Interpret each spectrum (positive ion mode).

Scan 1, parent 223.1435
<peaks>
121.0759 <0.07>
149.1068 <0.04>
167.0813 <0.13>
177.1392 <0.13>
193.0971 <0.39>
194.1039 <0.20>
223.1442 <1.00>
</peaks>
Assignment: The ion is C12H19N2O2+. Estimated probability 1.00. Observed at 1.2 min.

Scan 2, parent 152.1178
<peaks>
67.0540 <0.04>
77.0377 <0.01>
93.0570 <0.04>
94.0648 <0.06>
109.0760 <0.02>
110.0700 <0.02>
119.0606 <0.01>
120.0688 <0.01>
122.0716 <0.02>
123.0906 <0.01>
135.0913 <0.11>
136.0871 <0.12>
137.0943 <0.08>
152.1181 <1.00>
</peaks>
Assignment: Ion C8H14N3+, likely [M+H]+ of C8H13N3; structure open. Estimated probability 0.98. Observed at 1.4 min.

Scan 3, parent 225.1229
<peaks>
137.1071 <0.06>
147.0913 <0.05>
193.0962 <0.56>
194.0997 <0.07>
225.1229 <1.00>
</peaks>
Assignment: Ion C11H17N2O3+, likely [M+H]+ of C11H16N2O3; structure open. Estimated probability 0.93. Observed at 1.8 min.

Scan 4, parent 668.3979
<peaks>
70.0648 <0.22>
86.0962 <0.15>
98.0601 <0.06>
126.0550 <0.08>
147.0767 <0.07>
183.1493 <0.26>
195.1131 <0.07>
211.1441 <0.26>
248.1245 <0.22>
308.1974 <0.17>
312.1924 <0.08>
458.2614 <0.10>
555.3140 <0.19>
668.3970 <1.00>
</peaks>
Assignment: Ion C31H54N7O9+, likely [M+H]+ of C31H53N7O9; structure open. Class: Polypeptides. Estimated probability 0.93. Observed at 3.6 min.

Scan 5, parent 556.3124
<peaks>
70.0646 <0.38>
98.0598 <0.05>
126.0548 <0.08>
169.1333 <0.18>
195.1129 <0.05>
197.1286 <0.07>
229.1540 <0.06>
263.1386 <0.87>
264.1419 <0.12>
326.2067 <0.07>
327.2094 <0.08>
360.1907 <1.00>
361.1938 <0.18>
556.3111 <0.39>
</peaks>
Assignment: Ion C29H42N5O6+, likely [M+H]+ of C29H41N5O6; structure open. Class: Polypeptides. Estimated probability 1.00. Observed at 4.4 min.
Chance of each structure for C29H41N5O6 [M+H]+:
16% CC(C)C(NC(=O)C1CCCN1)C(=O)N1CCCC1C(=O)N1CCCC1C(=O)NC(Cc1ccccc1)C(=O)O (in silico)
5% CC(C)C(N)C(=O)N1CCCC1C(=O)N1CCCC1C(=O)N1CCCC1C(=O)NC(Cc1ccccc1)C(=O)O (in silico)
79% other

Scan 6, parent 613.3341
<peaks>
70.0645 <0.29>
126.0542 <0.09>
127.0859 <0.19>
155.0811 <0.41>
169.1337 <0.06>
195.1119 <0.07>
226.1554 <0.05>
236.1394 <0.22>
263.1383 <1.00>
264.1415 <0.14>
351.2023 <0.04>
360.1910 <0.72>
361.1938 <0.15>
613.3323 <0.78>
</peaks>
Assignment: Ion C31H45N6O7+, likely [M+H]+ of C31H44N6O7; structure open. Class: Polypeptides. Estimated probability 0.91. Observed at 4.5 min.
Chance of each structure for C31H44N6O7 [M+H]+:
21% CC(C)C(NC(=O)C1CCCN1C(=O)CN)C(=O)N1CCCC1C(=O)N1CCCC1C(=O)NC(Cc1ccccc1)C(=O)O (in silico)
79% other

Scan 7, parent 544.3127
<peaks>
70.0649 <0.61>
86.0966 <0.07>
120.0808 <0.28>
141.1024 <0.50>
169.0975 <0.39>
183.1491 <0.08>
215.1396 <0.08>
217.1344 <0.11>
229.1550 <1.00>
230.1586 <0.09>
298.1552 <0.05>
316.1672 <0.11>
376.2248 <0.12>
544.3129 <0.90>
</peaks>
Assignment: Ion C28H42N5O6+, likely [M+H]+ of C28H41N5O6; structure open. Class: Polypeptides. Estimated probability 1.00. Observed at 4.8 min.
Chance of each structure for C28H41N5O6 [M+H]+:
6% CC(C)CC(NC(=O)C1CCCN1C(=O)C(Cc1ccccc1)NC(=O)C1CCCN1C(=O)C(C)N)C(=O)O (in silico)
6% CCC(C)C(NC(=O)C1CCCN1C(=O)C(Cc1ccccc1)NC(=O)C1CCCN1C(=O)C(C)N)C(=O)O (in silico)
88% other

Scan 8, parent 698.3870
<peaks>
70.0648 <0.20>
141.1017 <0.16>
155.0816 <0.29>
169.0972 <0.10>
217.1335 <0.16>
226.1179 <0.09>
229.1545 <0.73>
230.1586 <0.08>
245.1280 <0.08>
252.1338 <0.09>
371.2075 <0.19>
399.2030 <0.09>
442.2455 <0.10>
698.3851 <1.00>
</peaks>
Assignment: Ion C35H52N7O8+, likely [M+H]+ of C35H51N7O8; structure open. Class: Polypeptides. Estimated probability 0.96. Observed at 5.3 min.

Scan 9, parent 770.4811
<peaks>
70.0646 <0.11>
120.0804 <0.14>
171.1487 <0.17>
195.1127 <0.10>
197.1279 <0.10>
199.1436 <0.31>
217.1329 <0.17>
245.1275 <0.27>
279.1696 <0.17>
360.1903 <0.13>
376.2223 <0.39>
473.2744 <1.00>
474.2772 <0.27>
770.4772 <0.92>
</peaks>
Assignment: Ion C40H64N7O8+, likely [M+H]+ of C40H63N7O8; structure open. Class: Polypeptides. Estimated probability 0.94. Observed at 6.5 min.
Chance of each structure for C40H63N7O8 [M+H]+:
15% CC(C)CC(NC(=O)C(Cc1ccccc1)NC(=O)C1CCCN1C(=O)C1CCCN1C(=O)C(NC(=O)C(NC(=O)C(N)C(C)C)C(C)C)C(C)C)C(=O)O (in silico)
85% other

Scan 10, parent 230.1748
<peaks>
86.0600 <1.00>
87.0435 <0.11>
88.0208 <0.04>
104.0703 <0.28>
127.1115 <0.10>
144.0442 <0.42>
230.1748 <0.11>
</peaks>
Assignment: Ion C12H24NO3+, likely [M+H]+ of C12H23NO3; structure open. Class: Carboxylic acids and derivatives. Estimated probability 0.96. Observed at 6.9 min.
Chance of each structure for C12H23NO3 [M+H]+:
40% GABA-C8:0, CCCCCCCC(=O)NCCCC(=O)O
60% other

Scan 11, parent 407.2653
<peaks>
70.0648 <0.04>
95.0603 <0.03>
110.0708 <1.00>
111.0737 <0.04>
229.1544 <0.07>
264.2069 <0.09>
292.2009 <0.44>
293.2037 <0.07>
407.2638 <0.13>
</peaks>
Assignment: Ion C21H35N4O4+, likely [M+H]+ of C21H34N4O4; structure open. Class: Carboxylic acids and derivatives. Estimated probability 1.00. Observed at 7.2 min.
Chance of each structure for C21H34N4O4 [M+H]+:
22% CCCCCCCCCC(=O)NC(Cc1cnc[nH]1)C(=O)N1CCCC1C(=O)O (in silico)
78% other

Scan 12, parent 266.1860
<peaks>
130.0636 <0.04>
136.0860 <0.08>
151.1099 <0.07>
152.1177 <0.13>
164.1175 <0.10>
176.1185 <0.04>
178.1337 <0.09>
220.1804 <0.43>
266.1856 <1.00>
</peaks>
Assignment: Ion C14H24N3O2+, likely [M+H]+ of C14H23N3O2; structure open. Class: Carboxylic acids and derivatives. Estimated probability 0.97. Observed at 7.4 min.

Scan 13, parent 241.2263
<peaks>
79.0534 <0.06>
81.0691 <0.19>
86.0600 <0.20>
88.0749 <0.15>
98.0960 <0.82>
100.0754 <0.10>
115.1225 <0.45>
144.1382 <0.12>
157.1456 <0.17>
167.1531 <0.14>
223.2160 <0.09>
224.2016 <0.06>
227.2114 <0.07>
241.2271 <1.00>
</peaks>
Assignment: Tentative composition C14H29N2O+. Estimated probability 0.78. Observed at 9.6 min.

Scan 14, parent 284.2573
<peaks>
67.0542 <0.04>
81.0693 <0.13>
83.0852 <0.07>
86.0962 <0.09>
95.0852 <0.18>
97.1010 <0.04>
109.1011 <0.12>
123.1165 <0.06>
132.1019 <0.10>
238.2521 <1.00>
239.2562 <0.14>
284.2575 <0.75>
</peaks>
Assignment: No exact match. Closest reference: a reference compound, CCC(C)C(NCC(C)CCC=C(C)C)C(=O)O ([M+H]+ 256.2271), shifted by +28.0313 (+C2H4). 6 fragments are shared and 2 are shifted. That gives C17H33NO2 ([M+H]+). The link is tentative. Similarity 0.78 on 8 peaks. Observed at 9.9 min.

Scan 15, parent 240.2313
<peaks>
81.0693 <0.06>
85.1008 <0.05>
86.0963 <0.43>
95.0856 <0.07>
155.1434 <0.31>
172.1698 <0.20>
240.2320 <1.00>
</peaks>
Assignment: The ion is C15H30NO+. Class: Fatty Acyls. Estimated probability 1.00. Observed at 10.8 min.

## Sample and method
Source: Burkholderia
Instrument: impact
Strain: Burkholderia cenocepacia K56-2
Medium: LB
Extract: solid-phase extraction
Time: 48 h
Study: Burkholderia trimethoprim LB
Repository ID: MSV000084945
